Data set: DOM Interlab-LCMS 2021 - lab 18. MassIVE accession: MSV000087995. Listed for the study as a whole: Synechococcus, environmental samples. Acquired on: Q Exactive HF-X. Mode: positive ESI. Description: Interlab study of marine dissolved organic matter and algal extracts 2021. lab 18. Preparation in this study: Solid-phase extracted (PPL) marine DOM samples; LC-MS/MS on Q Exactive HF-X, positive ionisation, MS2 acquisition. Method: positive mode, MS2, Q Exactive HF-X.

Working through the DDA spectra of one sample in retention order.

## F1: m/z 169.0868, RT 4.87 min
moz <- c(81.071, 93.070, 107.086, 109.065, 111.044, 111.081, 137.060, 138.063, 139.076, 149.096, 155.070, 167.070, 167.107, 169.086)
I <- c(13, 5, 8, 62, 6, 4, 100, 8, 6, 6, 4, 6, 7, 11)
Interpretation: Composition C9H13O3+; not identified further. (p = 0.99).
Peak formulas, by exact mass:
169.086 C9H13O3+ (precursor)
155.070 C8H11O3+ (loss of CH2)
139.076 C8H11O2+ (loss of CH2O)
137.060 C8H9O2+ (loss of CH4O)
111.081 C7H11O+ (loss of C2H2O2)
111.044 C6H7O2+ (loss of C3H6O)
109.065 C7H9O+ (loss of C2H4O2)
107.086 C8H11+ (loss of CH2O3)
93.070 C7H9+ (loss of C2H4O3)
81.071 C6H9+ (loss of C3H4O3)

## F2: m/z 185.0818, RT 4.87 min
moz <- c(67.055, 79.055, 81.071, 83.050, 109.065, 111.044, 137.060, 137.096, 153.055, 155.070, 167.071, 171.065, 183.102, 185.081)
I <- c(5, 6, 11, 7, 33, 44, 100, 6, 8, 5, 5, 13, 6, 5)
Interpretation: C9H13O4+; most likely C9H12O4 as [M+H]+. No structure assigned. (p = 0.86).
Peak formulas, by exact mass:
185.081 C9H13O4+ (precursor)
171.065 C8H11O4+ (loss of CH2)
167.071 C9H11O3+ (loss of H2O)
155.070 C8H11O3+ (loss of CH2O)
153.055 C8H9O3+ (loss of CH4O)
137.060 C8H9O2+ (loss of CH4O2)
111.044 C6H7O2+ (loss of C3H6O2)
109.065 C7H9O+ (loss of C2H4O3)
83.050 C5H7O+
81.071 C6H9+
79.055 C6H7+
67.055 C5H7+

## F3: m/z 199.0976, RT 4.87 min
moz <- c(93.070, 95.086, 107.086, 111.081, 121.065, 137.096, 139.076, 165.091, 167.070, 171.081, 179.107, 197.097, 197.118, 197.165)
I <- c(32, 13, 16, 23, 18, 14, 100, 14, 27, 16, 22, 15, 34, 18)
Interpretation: C10H15O4+; most likely C10H14O4 as [M+H]+. No structure assigned. (p = 0.95).
Peak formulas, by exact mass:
167.070 C9H11O3+ (loss of CH4O)
139.076 C8H11O2+ (loss of C2H4O2)
137.096 C9H13O+ (loss of CH2O3)
121.065 C8H9O+ (loss of C2H6O3)
111.081 C7H11O+ (loss of C3H4O3)
107.086 C8H11+ (loss of C2H4O4)
95.086 C7H11+
93.070 C7H9+
